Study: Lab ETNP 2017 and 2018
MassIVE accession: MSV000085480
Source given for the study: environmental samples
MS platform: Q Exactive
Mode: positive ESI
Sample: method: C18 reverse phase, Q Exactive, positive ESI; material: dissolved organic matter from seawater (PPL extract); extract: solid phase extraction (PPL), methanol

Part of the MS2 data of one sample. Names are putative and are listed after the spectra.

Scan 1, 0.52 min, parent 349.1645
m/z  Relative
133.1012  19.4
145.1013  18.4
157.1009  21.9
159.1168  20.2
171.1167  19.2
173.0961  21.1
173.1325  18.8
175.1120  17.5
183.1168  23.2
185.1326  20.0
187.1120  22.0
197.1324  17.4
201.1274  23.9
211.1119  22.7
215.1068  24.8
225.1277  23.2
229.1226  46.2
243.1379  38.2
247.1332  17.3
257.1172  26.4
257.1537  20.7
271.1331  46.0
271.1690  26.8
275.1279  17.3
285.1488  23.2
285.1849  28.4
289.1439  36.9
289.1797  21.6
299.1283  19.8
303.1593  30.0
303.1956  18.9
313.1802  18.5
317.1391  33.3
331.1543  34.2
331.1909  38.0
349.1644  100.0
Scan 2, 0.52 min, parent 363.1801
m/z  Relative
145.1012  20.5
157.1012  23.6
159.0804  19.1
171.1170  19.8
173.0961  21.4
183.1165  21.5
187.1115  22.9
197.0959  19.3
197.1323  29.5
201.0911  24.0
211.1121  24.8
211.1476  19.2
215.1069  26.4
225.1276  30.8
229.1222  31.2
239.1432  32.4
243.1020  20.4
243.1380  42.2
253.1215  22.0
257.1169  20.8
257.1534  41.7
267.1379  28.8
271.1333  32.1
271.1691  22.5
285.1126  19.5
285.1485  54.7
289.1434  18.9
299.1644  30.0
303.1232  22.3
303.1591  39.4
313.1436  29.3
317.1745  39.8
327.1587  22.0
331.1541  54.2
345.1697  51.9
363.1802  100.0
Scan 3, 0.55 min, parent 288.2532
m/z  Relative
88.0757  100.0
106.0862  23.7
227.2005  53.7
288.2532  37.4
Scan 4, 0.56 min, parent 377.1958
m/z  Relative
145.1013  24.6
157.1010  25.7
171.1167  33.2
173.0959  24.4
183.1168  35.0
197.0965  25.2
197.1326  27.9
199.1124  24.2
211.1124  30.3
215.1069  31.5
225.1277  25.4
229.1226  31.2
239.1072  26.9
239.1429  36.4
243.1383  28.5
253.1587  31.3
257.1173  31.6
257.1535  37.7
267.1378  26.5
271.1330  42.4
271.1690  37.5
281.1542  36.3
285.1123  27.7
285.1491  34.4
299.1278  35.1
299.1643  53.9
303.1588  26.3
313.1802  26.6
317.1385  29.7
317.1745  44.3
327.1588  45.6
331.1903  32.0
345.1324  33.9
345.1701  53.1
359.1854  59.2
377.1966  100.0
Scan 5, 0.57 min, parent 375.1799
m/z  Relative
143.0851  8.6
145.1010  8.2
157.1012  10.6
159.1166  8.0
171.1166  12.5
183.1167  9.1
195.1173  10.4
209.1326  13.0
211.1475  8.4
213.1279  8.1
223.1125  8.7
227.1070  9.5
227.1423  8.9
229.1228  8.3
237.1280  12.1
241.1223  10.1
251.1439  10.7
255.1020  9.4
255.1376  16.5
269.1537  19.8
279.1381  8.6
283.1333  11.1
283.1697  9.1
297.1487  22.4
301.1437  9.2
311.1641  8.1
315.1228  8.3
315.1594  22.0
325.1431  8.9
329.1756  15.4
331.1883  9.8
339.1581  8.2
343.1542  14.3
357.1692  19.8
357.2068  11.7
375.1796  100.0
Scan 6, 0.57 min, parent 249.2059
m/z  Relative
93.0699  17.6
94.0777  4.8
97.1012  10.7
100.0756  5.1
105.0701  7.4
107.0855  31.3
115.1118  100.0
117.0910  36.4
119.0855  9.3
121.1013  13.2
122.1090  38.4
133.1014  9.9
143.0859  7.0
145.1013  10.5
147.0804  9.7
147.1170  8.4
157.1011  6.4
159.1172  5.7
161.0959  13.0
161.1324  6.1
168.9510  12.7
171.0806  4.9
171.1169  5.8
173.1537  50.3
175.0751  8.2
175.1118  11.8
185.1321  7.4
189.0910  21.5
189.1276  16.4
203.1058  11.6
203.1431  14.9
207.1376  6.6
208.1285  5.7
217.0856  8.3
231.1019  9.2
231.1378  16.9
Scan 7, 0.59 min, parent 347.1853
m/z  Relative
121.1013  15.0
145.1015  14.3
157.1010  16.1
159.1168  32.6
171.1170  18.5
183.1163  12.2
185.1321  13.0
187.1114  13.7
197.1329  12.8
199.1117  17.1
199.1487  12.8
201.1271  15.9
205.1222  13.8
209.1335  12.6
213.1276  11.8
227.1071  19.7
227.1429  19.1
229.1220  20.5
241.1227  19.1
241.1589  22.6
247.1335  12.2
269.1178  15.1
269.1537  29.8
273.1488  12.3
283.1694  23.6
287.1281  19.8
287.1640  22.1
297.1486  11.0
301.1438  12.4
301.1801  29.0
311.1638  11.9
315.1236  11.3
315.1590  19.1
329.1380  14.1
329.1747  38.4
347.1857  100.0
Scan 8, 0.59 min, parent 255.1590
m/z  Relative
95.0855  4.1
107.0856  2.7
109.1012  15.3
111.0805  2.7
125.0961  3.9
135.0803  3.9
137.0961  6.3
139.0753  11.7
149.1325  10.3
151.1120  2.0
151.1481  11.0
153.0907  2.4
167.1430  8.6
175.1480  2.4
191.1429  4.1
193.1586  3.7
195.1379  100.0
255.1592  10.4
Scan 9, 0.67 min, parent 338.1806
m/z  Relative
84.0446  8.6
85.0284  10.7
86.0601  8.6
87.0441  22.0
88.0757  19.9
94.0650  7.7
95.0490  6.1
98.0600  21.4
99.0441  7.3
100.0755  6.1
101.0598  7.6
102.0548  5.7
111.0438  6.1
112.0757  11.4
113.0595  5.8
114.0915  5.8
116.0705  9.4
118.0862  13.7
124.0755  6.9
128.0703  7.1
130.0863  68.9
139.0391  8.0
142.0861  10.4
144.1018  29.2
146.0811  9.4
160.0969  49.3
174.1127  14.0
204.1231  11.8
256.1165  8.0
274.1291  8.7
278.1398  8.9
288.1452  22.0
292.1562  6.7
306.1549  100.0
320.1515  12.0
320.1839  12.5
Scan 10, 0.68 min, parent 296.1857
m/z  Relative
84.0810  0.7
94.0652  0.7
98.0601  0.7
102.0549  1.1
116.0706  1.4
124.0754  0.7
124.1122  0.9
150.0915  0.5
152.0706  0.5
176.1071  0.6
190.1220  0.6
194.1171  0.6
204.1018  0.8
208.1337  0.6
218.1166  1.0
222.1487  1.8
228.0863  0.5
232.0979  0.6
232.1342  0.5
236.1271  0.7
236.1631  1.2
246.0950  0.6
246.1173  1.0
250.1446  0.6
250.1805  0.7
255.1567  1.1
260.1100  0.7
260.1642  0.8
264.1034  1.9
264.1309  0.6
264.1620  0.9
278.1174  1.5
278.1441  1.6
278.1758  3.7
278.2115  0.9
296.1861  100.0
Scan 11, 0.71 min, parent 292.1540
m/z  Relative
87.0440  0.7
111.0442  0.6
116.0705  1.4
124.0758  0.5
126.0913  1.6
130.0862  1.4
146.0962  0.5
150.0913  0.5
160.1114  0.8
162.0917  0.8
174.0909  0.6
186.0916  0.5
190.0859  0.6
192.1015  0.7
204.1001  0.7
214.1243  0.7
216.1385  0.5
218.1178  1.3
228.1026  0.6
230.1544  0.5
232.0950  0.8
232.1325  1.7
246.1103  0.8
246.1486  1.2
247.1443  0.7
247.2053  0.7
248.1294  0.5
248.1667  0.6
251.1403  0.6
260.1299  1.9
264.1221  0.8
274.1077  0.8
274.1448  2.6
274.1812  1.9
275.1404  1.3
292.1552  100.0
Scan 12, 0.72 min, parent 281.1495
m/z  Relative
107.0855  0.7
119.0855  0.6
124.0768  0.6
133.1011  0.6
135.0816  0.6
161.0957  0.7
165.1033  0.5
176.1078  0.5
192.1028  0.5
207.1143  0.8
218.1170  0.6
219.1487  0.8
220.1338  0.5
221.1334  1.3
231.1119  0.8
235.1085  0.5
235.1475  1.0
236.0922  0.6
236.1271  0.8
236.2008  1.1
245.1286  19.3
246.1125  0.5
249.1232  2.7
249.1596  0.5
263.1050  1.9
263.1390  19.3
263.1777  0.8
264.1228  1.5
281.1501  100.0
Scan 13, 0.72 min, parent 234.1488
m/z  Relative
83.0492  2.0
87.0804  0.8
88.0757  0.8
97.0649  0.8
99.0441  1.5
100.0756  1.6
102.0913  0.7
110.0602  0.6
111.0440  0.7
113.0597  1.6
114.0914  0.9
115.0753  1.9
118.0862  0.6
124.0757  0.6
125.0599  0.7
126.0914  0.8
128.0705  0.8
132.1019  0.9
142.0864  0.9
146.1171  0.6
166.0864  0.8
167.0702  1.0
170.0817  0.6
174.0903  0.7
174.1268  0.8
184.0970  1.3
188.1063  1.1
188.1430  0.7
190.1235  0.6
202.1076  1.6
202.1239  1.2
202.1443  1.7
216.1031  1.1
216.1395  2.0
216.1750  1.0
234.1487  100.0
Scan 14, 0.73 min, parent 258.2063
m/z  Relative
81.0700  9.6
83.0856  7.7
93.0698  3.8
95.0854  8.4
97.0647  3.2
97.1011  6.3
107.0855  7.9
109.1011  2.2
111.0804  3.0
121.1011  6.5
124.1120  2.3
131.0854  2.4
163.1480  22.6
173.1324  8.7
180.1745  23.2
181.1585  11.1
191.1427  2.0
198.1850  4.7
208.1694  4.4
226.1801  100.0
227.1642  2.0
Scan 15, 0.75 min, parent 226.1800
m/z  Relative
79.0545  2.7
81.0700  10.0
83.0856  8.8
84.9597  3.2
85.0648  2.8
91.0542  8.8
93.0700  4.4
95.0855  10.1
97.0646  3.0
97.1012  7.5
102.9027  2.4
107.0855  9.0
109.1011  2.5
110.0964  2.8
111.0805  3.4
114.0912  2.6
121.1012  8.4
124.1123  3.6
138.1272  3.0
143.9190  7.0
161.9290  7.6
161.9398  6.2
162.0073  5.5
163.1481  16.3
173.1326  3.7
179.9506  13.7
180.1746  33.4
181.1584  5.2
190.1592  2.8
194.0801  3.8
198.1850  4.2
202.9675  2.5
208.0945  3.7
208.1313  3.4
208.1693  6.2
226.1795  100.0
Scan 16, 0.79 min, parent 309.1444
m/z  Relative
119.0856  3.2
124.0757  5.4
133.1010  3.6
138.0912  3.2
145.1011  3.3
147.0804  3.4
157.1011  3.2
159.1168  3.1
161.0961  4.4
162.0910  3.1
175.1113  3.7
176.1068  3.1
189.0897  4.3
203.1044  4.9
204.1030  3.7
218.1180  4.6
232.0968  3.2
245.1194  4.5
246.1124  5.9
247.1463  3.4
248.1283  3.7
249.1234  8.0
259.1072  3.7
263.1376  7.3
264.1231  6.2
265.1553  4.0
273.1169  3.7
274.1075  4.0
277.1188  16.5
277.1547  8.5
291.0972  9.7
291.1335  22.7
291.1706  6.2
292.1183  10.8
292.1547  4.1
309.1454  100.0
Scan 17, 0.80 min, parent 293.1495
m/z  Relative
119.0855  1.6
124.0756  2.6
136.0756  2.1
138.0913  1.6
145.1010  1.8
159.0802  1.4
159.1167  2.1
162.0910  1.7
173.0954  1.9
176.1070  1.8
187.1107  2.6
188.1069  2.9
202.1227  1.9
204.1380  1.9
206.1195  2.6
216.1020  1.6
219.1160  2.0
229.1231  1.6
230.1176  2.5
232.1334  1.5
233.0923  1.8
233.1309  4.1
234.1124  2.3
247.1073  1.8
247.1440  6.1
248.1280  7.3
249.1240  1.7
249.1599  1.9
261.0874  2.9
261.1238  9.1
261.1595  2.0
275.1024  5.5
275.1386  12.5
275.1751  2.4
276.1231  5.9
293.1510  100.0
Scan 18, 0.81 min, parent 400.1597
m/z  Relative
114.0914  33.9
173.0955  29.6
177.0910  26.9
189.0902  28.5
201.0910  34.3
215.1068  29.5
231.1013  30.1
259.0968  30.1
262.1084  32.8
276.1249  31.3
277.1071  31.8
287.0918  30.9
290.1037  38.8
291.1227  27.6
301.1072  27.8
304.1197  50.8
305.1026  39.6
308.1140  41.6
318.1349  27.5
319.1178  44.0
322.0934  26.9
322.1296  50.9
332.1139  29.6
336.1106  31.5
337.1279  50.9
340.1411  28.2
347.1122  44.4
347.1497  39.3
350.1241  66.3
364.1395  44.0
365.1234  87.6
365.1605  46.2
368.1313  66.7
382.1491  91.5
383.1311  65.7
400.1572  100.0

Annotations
1 (349.1645): The ion is C19H25O6+. Estimated probability 1.00.
Peak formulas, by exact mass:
  349.1644 precursor
  331.1543 C19H23O5+ (loss of H2O)
  317.1391 C18H21O5+ (loss of CH4O)
  303.1593 C18H23O4+ (loss of CH2O2)
  299.1283 C18H19O4+ (loss of CH6O2)
  289.1439 C17H21O4+ (loss of C2H4O2)
  285.1488 C18H21O3+ (loss of CH2O2 + H2O)
  275.1279 C16H19O4+ (loss of C3H6O2)
  271.1690 C18H23O2+ (loss of CH2O4)
  271.1331 C17H19O3+ (loss of C2H6O3)
  257.1537 C17H21O2+ (loss of C2H4O4)
  257.1172 C16H17O3+ (loss of C3H8O3)
  247.1332 C15H19O3+ (loss of C4H6O3)
  243.1379 C16H19O2+ (loss of C3H6O4)
  229.1226 C15H17O2+ (loss of C4H8O4)
  225.1277 C16H17O+ (loss of C3H8O5)
  215.1068 C14H15O2+ (loss of C5H10O4)
  211.1119 C15H15O+ (loss of C4H10O5)
  201.1274 C14H17O+ (loss of C5H8O5)
  197.1324 C15H17+ (loss of C4H8O6)
  187.1120 C13H15O+ (loss of C6H10O5)
  185.1326 C14H17+ (loss of C5H8O6)
  183.1168 C14H15+ (loss of C5H10O6)
  175.1120 C12H15O+ (loss of C7H10O5)
  173.1325 C13H17+ (loss of C6H8O6)
  173.0961 C12H13O+ (loss of C7H12O5)
  171.1167 C13H15+ (loss of C6H10O6)
  159.1168 C12H15+ (loss of C7H10O6)
  157.1009 C12H13+ (loss of C7H12O6)
  145.1013 C11H13+
  133.1012 C10H13+
2 (363.1801): C20H27O6+; most likely C20H26O6 as [M+H]+. No structure assigned.
Peak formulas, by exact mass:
  363.1802 precursor
  345.1697 C20H25O5+ (loss of H2O)
  331.1541 C19H23O5+ (loss of CH4O)
  327.1587 C20H23O4+ (loss of 2 H2O)
  317.1745 C19H25O4+ (loss of CH2O2)
  313.1436 C19H21O4+ (loss of CH6O2)
  303.1591 C18H23O4+ (loss of C2H4O2)
  303.1232 C17H19O5+ (loss of C3H8O)
  299.1644 C19H23O3+ (loss of CH2O2 + H2O)
  289.1434 C17H21O4+ (loss of C3H6O2)
  285.1485 C18H21O3+ (loss of C2H6O3)
  285.1126 C17H17O4+ (loss of C3H10O2)
  271.1691 C18H23O2+ (loss of C2H4O4)
  271.1333 C17H19O3+ (loss of C3H8O3)
  267.1379 C18H19O2+ (loss of C2H8O4)
  257.1534 C17H21O2+ (loss of C3H6O4)
  257.1169 C16H17O3+ (loss of C4H10O3)
  253.1215 C17H17O2+ (loss of C3H10O4)
  243.1380 C16H19O2+ (loss of C4H8O4)
  243.1020 C15H15O3+ (loss of C5H12O3)
  239.1432 C17H19O+ (loss of C3H8O5)
  229.1222 C15H17O2+ (loss of C5H10O4)
  225.1276 C16H17O+ (loss of C4H10O5)
  215.1069 C14H15O2+ (loss of C6H12O4)
  211.1476 C16H19+ (loss of C4H8O6)
  211.1121 C15H15O+ (loss of C5H12O5)
  201.0911 C13H13O2+ (loss of C7H14O4)
  197.1323 C15H17+ (loss of C5H10O6)
  197.0959 C14H13O+ (loss of C6H14O5)
  187.1115 C13H15O+ (loss of C7H12O5)
  183.1165 C14H15+ (loss of C6H12O6)
  173.0961 C12H13O+ (loss of C8H14O5)
  171.1170 C13H15+ (loss of C7H12O6)
  159.0804 C11H11O+
  157.1012 C12H13+
  145.1012 C11H13+
3 (288.2532): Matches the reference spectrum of Lauryl diethanolamide. Formula C16H33NO3, ion [M+H]+, structure C(C)CCCCCCCCCC(=O)N(CCO)CCO. Branching and double-bond position are not determined by this spectrum. (Lipids and lipid-like molecules / Fatty Acyls).
Peak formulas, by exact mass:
  288.2532 precursor
  227.2005 C14H27O2+ (loss of C2H7NO)
  106.0862 C4H12NO2+ (loss of C12H22O)
  88.0757 C4H10NO+
4 (377.1958): The ion is C21H29O6+. Estimated probability 1.00.
Peak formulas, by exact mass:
  377.1966 precursor
  359.1854 C21H27O5+ (loss of H2O)
  345.1701 C20H25O5+ (loss of CH4O)
  331.1903 C20H27O4+ (loss of CH2O2)
  327.1588 C20H23O4+ (loss of CH6O2)
  317.1745 C19H25O4+ (loss of C2H4O2)
  317.1385 C18H21O5+ (loss of C3H8O)
  313.1802 C20H25O3+ (loss of CH2O2 + H2O)
  303.1588 C18H23O4+ (loss of C3H6O2)
  299.1643 C19H23O3+ (loss of C2H6O3)
  299.1278 C18H19O4+ (loss of C3H10O2)
  285.1491 C18H21O3+ (loss of C3H8O3)
  281.1542 C19H21O2+ (loss of C2H8O4)
  271.1690 C18H23O2+ (loss of C3H6O4)
  271.1330 C17H19O3+ (loss of C4H10O3)
  267.1378 C18H19O2+ (loss of C3H10O4)
  257.1535 C17H21O2+ (loss of C4H8O4)
  257.1173 C16H17O3+ (loss of C5H12O3)
  253.1587 C18H21O+ (loss of C3H8O5)
  243.1383 C16H19O2+ (loss of C5H10O4)
  239.1429 C17H19O+ (loss of C4H10O5)
  229.1226 C15H17O2+ (loss of C6H12O4)
  225.1277 C16H17O+ (loss of C5H12O5)
  215.1069 C14H15O2+ (loss of C7H14O4)
  211.1124 C15H15O+ (loss of C6H14O5)
  199.1124 C14H15O+ (loss of C7H14O5)
  197.1326 C15H17+ (loss of C6H12O6)
  197.0965 C14H13O+ (loss of C7H16O5)
  183.1168 C14H15+ (loss of C7H14O6)
  173.0959 C12H13O+
  171.1167 C13H15+
  157.1010 C12H13+
  145.1013 C11H13+
5 (375.1799): The ion is C21H27O6+. Estimated probability 1.00.
Peak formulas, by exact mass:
  375.1796 precursor
  357.1692 C21H25O5+ (loss of H2O)
  343.1542 C20H23O5+ (loss of CH4O)
  339.1581 C21H23O4+ (loss of 2 H2O)
  329.1756 C20H25O4+ (loss of CH2O2)
  325.1431 C20H21O4+ (loss of CH6O2)
  315.1594 C19H23O4+ (loss of C2H4O2)
  315.1228 C18H19O5+ (loss of C3H8O)
  311.1641 C20H23O3+ (loss of CH2O2 + H2O)
  301.1437 C18H21O4+ (loss of C3H6O2)
  297.1487 C19H21O3+ (loss of C2H6O3)
  283.1697 C19H23O2+ (loss of C2H4O4)
  283.1333 C18H19O3+ (loss of C3H8O3)
  279.1381 C19H19O2+ (loss of C2H8O4)
  269.1537 C18H21O2+ (loss of C3H6O4)
  255.1376 C17H19O2+ (loss of C4H8O4)
  255.1020 C16H15O3+ (loss of C5H12O3)
  251.1439 C18H19O+ (loss of C3H8O5)
  241.1223 C16H17O2+ (loss of C5H10O4)
  237.1280 C17H17O+ (loss of C4H10O5)
  229.1228 C15H17O2+ (loss of C6H10O4)
  227.1423 C16H19O+ (loss of C5H8O5)
  227.1070 C15H15O2+ (loss of C6H12O4)
  223.1125 C16H15O+ (loss of C5H12O5)
  213.1279 C15H17O+ (loss of C6H10O5)
  211.1475 C16H19+ (loss of C5H8O6)
  209.1326 C16H17+ (loss of C5H10O6)
  195.1173 C15H15+ (loss of C6H12O6)
  183.1167 C14H15+ (loss of C7H12O6)
  171.1166 C13H15+
  159.1166 C12H15+
  157.1012 C12H13+
  145.1010 C11H13+
  143.0851 C11H11+
6 (249.2059): C13H29O4+; most likely C13H28O4 as [M+H]+. No structure assigned. Class: Organooxygen compounds. Estimated probability 0.97.
Peak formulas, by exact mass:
  173.1537 C10H21O2+ (loss of C3H8O2)
  161.1324 C12H17+ (loss of CH12O4)
  147.1170 C11H15+ (loss of C2H14O4)
  133.1014 C10H13+ (loss of C3H16O4)
  121.1013 C9H13+ (loss of C4H16O4)
  119.0855 C9H11+ (loss of C4H18O4)
  117.0910 C6H13O2+ (loss of C7H16O2)
  115.1118 C7H15O+ (loss of C6H14O3)
  107.0855 C8H11+ (loss of C5H18O4)
  105.0701 C8H9+ (loss of C5H20O4)
  97.1012 C7H13+ (loss of C6H16O4)
  93.0699 C7H9+ (loss of C6H20O4)
7 (347.1853): The ion is C20H27O5+. Estimated probability 1.00.
Peak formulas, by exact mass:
  347.1857 precursor
  329.1747 C20H25O4+ (loss of H2O)
  315.1590 C19H23O4+ (loss of CH4O)
  311.1638 C20H23O3+ (loss of 2 H2O)
  301.1801 C19H25O3+ (loss of CH2O2)
  301.1438 C18H21O4+ (loss of C2H6O)
  297.1486 C19H21O3+ (loss of CH6O2)
  287.1640 C18H23O3+ (loss of C2H4O2)
  287.1281 C17H19O4+ (loss of C3H8O)
  283.1694 C19H23O2+ (loss of CH2O2 + H2O)
  273.1488 C17H21O3+ (loss of C3H6O2)
  269.1537 C18H21O2+ (loss of C2H6O3)
  269.1178 C17H17O3+ (loss of C3H10O2)
  247.1335 C15H19O3+ (loss of C5H8O2)
  241.1589 C17H21O+ (loss of C3H6O4)
  241.1227 C16H17O2+ (loss of C4H10O3)
  229.1220 C15H17O2+ (loss of C5H10O3)
  227.1429 C16H19O+ (loss of C4H8O4)
  227.1071 C15H15O2+ (loss of C5H12O3)
  213.1276 C15H17O+ (loss of C5H10O4)
  205.1222 C13H17O2+ (loss of C7H10O3)
  201.1271 C14H17O+ (loss of C6H10O4)
  199.1487 C15H19+ (loss of C5H8O5)
  199.1117 C14H15O+ (loss of C6H12O4)
  197.1329 C15H17+ (loss of C5H10O5)
  187.1114 C13H15O+ (loss of C7H12O4)
  185.1321 C14H17+ (loss of C6H10O5)
  183.1163 C14H15+ (loss of C6H12O5)
  171.1170 C13H15+ (loss of C7H12O5)
  159.1168 C12H15+ (loss of C8H12O5)
  157.1010 C12H13+ (loss of C8H14O5)
  145.1015 C11H13+
  121.1013 C9H13+
8 (255.1590): The ion is C14H23O4+.
Peak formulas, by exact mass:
  255.1592 precursor
  195.1379 C12H19O2+ (loss of C2H4O2)
  191.1429 C13H19O+ (loss of CH2O2 + H2O)
  167.1430 C11H19O+ (loss of C3H4O3)
  151.1481 C11H19+ (loss of C3H4O4)
  149.1325 C11H17+ (loss of C3H6O4)
  139.0753 C8H11O2+ (loss of C6H12O2)
  137.0961 C9H13O+ (loss of C5H10O3)
  109.1012 C8H13+ (loss of C6H10O4)
  95.0855 C7H11+ (loss of C7H12O4)
9 (338.1806): C14H28NO8+; most likely C14H27NO8 as [M+H]+. No structure assigned. Class: Organooxygen compounds.
Peak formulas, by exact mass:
  306.1549 C13H24NO7+ (loss of CH4O)
  288.1452 C13H22NO6+ (loss of CH6O2)
  274.1291 C12H20NO6+ (loss of C2H8O2)
  204.1231 C9H18NO4+ (loss of C5H10O4)
  174.1127 C8H16NO3+ (loss of C6H12O5)
  160.0969 C7H14NO3+ (loss of C7H14O5)
  146.0811 C6H12NO3+ (loss of C8H16O5)
  144.1018 C7H14NO2+ (loss of C7H14O6)
  142.0861 C7H12NO2+ (loss of C7H16O6)
  139.0391 C7H7O3+ (loss of C7H21NO5)
  130.0863 C6H12NO2+
  128.0703 C6H10NO2+
  124.0755 C7H10NO+
  118.0862 C5H12NO2+
  116.0705 C5H10NO2+
  114.0915 C6H12NO+
  113.0595 C6H9O2+
  112.0757 C6H10NO+
  111.0438 C6H7O2+
  102.0548 C4H8NO2+
  101.0598 C5H9O2+
  100.0755 C5H10NO+
  99.0441 C5H7O2+
  98.0600 C5H8NO+
  95.0490 C6H7O+
  94.0650 C6H8N+
  88.0757 C4H10NO+
  87.0441 C4H7O2+
  86.0601 C4H8NO+
  85.0284 C4H5O2+
  84.0446 C4H6NO+
10 (296.1857): The ion is C16H26NO4+.
Peak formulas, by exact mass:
  296.1861 precursor
  278.1758 C16H24NO3+ (loss of H2O)
  260.1642 C16H22NO2+ (loss of 2 H2O)
  250.1805 C15H24NO2+ (loss of CH2O2)
  250.1446 C14H20NO3+ (loss of C2H6O)
  232.1342 C14H18NO2+ (loss of C2H8O2)
  222.1487 C13H20NO2+ (loss of C3H6O2)
  218.1166 C13H16NO2+ (loss of C3H10O2)
  208.1337 C12H18NO2+ (loss of C4H8O2)
  194.1171 C11H16NO2+ (loss of C5H10O2)
  190.1220 C12H16NO+ (loss of C4H10O3)
  176.1071 C11H14NO+ (loss of C5H12O3)
  152.0706 C8H10NO2+ (loss of C8H16O2)
  150.0915 C9H12NO+ (loss of C7H14O3)
  124.1122 C8H14N+ (loss of C8H12O4)
  124.0754 C7H10NO+ (loss of C9H16O3)
  116.0706 C5H10NO2+ (loss of C11H16O2)
  102.0549 C4H8NO2+ (loss of C12H18O2)
  98.0601 C5H8NO+ (loss of C11H18O3)
  94.0652 C6H8N+
  84.0810 C5H10N+
11 (292.1540): The ion is C16H22NO4+. Estimated probability 0.98.
Peak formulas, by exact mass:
  292.1552 precursor
  274.1448 C16H20NO3+ (loss of H2O)
  264.1221 C14H18NO4+ (loss of C2H4)
  246.1486 C15H20NO2+ (loss of CH2O2)
  232.1325 C14H18NO2+ (loss of C2H4O2)
  230.1544 C15H20NO+ (loss of CH2O3)
  228.1026 C14H14NO2+ (loss of C2H8O2)
  218.1178 C13H16NO2+ (loss of C3H6O2)
  216.1385 C14H18NO+ (loss of C2H4O3)
  192.1015 C11H14NO2+ (loss of C5H8O2)
  190.0859 C11H12NO2+ (loss of C5H10O2)
  186.0916 C12H12NO+ (loss of C4H10O3)
  174.0909 C11H12NO+ (loss of C5H10O3)
  162.0917 C10H12NO+ (loss of C6H10O3)
  160.1114 C11H14N+ (loss of C5H8O4)
  150.0913 C9H12NO+ (loss of C7H10O3)
  146.0962 C10H12N+ (loss of C6H10O4)
  130.0862 C6H12NO2+ (loss of C10H10O2)
  126.0913 C7H12NO+ (loss of C9H10O3)
  124.0758 C7H10NO+ (loss of C9H12O3)
  116.0705 C5H10NO2+ (loss of C11H12O2)
  111.0442 C6H7O2+ (loss of C10H15NO2)
  87.0440 C4H7O2+
Candidates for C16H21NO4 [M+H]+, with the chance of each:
  4-cyano-4-(3,4-dimethoxyphenyl)-5-methylhexanoic acid, COc1ccc(C(C#N)(CCC(=O)O)C(C)C)cc1OC: 0.15
  something else: 0.85
12 (281.1495): The ion is C14H21N2O4+.
Peak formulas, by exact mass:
  281.1501 precursor
  264.1228 C14H18NO4+ (loss of NH3)
  263.1390 C14H19N2O3+ (loss of H2O)
  249.1232 C13H17N2O3+ (loss of CH4O)
  245.1286 C14H17N2O2+ (loss of 2 H2O)
  236.1271 C13H18NO3+ (loss of CH3NO)
  231.1119 C13H15N2O2+ (loss of CH6O2)
  219.1487 C13H19N2O+ (loss of CH2O3)
Candidates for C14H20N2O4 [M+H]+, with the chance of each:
  NCCCC(NC(Cc1ccccc1)C(=O)O)C(=O)O: 0.16
  2,5-bis(propylamino)terephthalic acid, CCCNc1cc(C(=O)O)c(NCCC)cc1C(=O)O: 0.09
  something else: 0.75
13 (234.1488): The ion is C14H20NO2+. Estimated probability 0.98.
Peak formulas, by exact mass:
  234.1487 precursor
  190.1235 C12H16NO+ (loss of C2H4O)
  188.1430 C13H18N+ (loss of CH2O2)
  188.1063 C12H14NO+ (loss of C2H6O)
  174.1268 C12H16N+ (loss of C2H4O2)
  166.0864 C9H12NO2+ (loss of C5H8)
  146.1171 C7H16NO2+ (loss of C7H4)
  142.0864 C7H12NO2+ (loss of C7H8)
  132.1019 C6H14NO2+ (loss of C8H6)
  128.0705 C6H10NO2+ (loss of C8H10)
  126.0914 C7H12NO+ (loss of C7H8O)
  125.0599 C7H9O2+ (loss of C7H11N)
  124.0757 C7H10NO+ (loss of C7H10O)
  118.0862 C5H12NO2+ (loss of C9H8)
  115.0753 C6H11O2+ (loss of C8H9N)
  114.0914 C6H12NO+ (loss of C8H8O)
  113.0597 C6H9O2+ (loss of C8H11N)
  111.0440 C6H7O2+ (loss of C8H13N)
  110.0602 C6H8NO+ (loss of C8H12O)
  102.0913 C5H12NO+ (loss of C9H8O)
  100.0756 C5H10NO+ (loss of C9H10O)
  99.0441 C5H7O2+ (loss of C9H13N)
  97.0649 C6H9O+ (loss of C8H11NO)
  88.0757 C4H10NO+ (loss of C10H10O)
  87.0804 C5H11O+ (loss of C9H9NO)
  83.0492 C5H7O+ (loss of C9H13NO)
14 (258.2063): C14H28NO3+; most likely C14H27NO3 as [M+H]+. No structure assigned. Class: Fatty Acyls. Estimated probability 0.99.
Peak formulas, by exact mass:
  226.1801 C13H24NO2+ (loss of CH4O)
  208.1694 C13H22NO+ (loss of CH6O2)
  198.1850 C12H24NO+ (loss of C2H4O2)
  181.1585 C12H21O+ (loss of C2H7NO2)
  180.1745 C12H22N+ (loss of C2H6O3)
  173.1324 C13H17+ (loss of CH11NO3)
  163.1480 C12H19+ (loss of C2H9NO3)
  121.1011 C9H13+ (loss of C5H15NO3)
  107.0855 C8H11+ (loss of C6H17NO3)
  97.1011 C7H13+ (loss of C7H15NO3)
  95.0854 C7H11+ (loss of C7H17NO3)
  83.0856 C6H11+ (loss of C8H17NO3)
  81.0700 C6H9+ (loss of C8H19NO3)
Candidates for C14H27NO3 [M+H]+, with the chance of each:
  COC(=O)CCCCCCCCCCCC(N)=O (in silico): 0.09
  14-amino-14-oxotetradecanoic acid, NC(=O)CCCCCCCCCCCCC(=O)O (in silico): 0.03
  something else: 0.88
15 (226.1800): The ion is C13H24NO2+.
Peak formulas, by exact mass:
  226.1795 precursor
  208.1693 C13H22NO+ (loss of H2O)
  198.1850 C12H24NO+ (loss of CO)
  190.1592 C13H20N+ (loss of 2 H2O)
  181.1584 C12H21O+ (loss of CH3NO)
  180.1746 C12H22N+ (loss of CH2O2)
  173.1326 C13H17+ (loss of 2 H2O + NH3)
  163.1481 C12H19+ (loss of CH5NO2)
  138.1272 C9H16N+ (loss of C4H8O2)
  124.1123 C8H14N+ (loss of C5H10O2)
  121.1012 C9H13+ (loss of C4H11NO2)
  114.0912 C6H12NO+ (loss of C7H12O)
  111.0805 C7H11O+ (loss of C6H13NO)
  110.0964 C7H12N+ (loss of C6H12O2)
  109.1011 C8H13+ (loss of C5H11NO2)
  107.0855 C8H11+ (loss of C5H13NO2)
  97.1012 C7H13+ (loss of C6H11NO2)
  97.0646 C6H9O+ (loss of C7H15NO)
  95.0855 C7H11+ (loss of C6H13NO2)
  93.0700 C7H9+ (loss of C6H15NO2)
  91.0542 C7H7+ (loss of C6H17NO2)
  85.0648 C5H9O+ (loss of C8H15NO)
  83.0856 C6H11+ (loss of C7H13NO2)
  81.0700 C6H9+ (loss of C7H15NO2)
  79.0545 C6H7+ (loss of C7H17NO2)
16 (309.1444): The ion is C15H21N2O5+.
Peak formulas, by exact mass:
  309.1454 precursor
  292.1183 C15H18NO5+ (loss of NH3)
  291.1335 C15H19N2O4+ (loss of H2O)
  277.1188 C14H17N2O4+ (loss of CH4O)
  274.1075 C15H16NO4+ (loss of H2O + NH3)
  265.1553 C14H21N2O3+ (loss of CO2)
  264.1231 C14H18NO4+ (loss of CH3NO)
  259.1072 C14H15N2O3+ (loss of CH6O2)
  249.1234 C13H17N2O3+ (loss of C2H4O2)
  248.1283 C14H18NO3+ (loss of CH3NO2)
  246.1124 C14H16NO3+ (loss of CH5NO2)
  232.0968 C13H14NO3+ (loss of C2H7NO2)
  218.1180 C13H16NO2+ (loss of C2H5NO3)
  176.1068 C11H14NO+ (loss of C4H7NO4)
  175.1113 C12H15O+ (loss of C3H6N2O4)
  162.0910 C10H12NO+ (loss of C5H9NO4)
  161.0961 C11H13O+ (loss of C4H8N2O4)
  159.1168 C12H15+ (loss of C3H6N2O5)
  157.1011 C12H13+ (loss of C3H8N2O5)
  147.0804 C10H11O+ (loss of C5H10N2O4)
  145.1011 C11H13+ (loss of C4H8N2O5)
  138.0912 C8H12NO+ (loss of C7H9NO4)
  133.1010 C10H13+ (loss of C5H8N2O5)
  124.0757 C7H10NO+ (loss of C8H11NO4)
  119.0856 C9H11+ (loss of C6H10N2O5)
17 (293.1495): The ion is C15H21N2O4+. Estimated probability 0.99.
Peak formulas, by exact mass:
  293.1510 precursor
  276.1231 C15H18NO4+ (loss of NH3)
  275.1386 C15H19N2O3+ (loss of H2O)
  261.1238 C14H17N2O3+ (loss of CH4O)
  249.1599 C14H21N2O2+ (loss of CO2)
  249.1240 C13H17N2O3+ (loss of C2H4O)
  248.1280 C14H18NO3+ (loss of CH3NO)
  247.1440 C14H19N2O2+ (loss of CH2O2)
  247.1073 C13H15N2O3+ (loss of C2H6O)
  234.1124 C13H16NO3+ (loss of C2H5NO)
  233.0923 C12H13N2O3+ (loss of C3H8O)
  232.1334 C14H18NO2+ (loss of CH3NO2)
  230.1176 C14H16NO2+ (loss of CH5NO2)
  216.1020 C13H14NO2+ (loss of C2H7NO2)
  204.1380 C13H18NO+ (loss of C2H3NO3)
  202.1227 C13H16NO+ (loss of C2H5NO3)
  188.1069 C12H14NO+ (loss of C3H7NO3)
  187.1107 C13H15O+ (loss of C2H6N2O3)
  176.1070 C11H14NO+ (loss of C4H7NO3)
  173.0954 C12H13O+ (loss of C3H8N2O3)
  162.0910 C10H12NO+ (loss of C5H9NO3)
  159.1167 C12H15+ (loss of C3H6N2O4)
  159.0802 C11H11O+ (loss of C4H10N2O3)
  145.1010 C11H13+ (loss of C4H8N2O4)
  138.0913 C8H12NO+ (loss of C7H9NO3)
  136.0756 C8H10NO+ (loss of C7H11NO3)
  124.0756 C7H10NO+ (loss of C8H11NO3)
  119.0855 C9H11+ (loss of C6H10N2O4)
18 (400.1597): The ion is C18H26NO9+.
Peak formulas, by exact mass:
  400.1572 precursor
  382.1491 C18H24NO8+ (loss of H2O)
  365.1234 C18H21O8+ (loss of H2O + NH3)
  364.1395 C18H22NO7+ (loss of 2 H2O)
  350.1241 C17H20NO7+ (loss of CH6O2)
  347.1122 C18H19O7+ (loss of 2 H2O + NH3)
  337.1279 C17H21O7+ (loss of CH5NO2)
  332.1139 C17H18NO6+ (loss of CH8O3)
  322.1296 C16H20NO6+ (loss of C2H6O3)
  322.0934 C15H16NO7+ (loss of C3H10O2)
  319.1178 C17H19O6+ (loss of CH7NO3)
  318.1349 C17H20NO5+ (loss of CH6O4)
  308.1140 C15H18NO6+ (loss of C3H8O3)
  305.1026 C16H17O6+ (loss of C2H9NO3)
  301.1072 C17H17O5+ (loss of CH9NO4)
  291.1227 C16H19O5+ (loss of C2H7NO4)
  287.0918 C16H15O5+ (loss of C2H11NO4)
  277.1071 C15H17O5+ (loss of C3H9NO4)
  262.1084 C14H16NO4+ (loss of C4H10O5)
  259.0968 C15H15O4+ (loss of C3H11NO5)
  231.1013 C14H15O3+ (loss of C4H11NO6)
  215.1068 C14H15O2+ (loss of C4H11NO7)
  201.0910 C13H13O2+ (loss of C5H13NO7)
  189.0902 C12H13O2+
  177.0910 C11H13O2+
  173.0955 C12H13O+
  114.0914 C6H12NO+
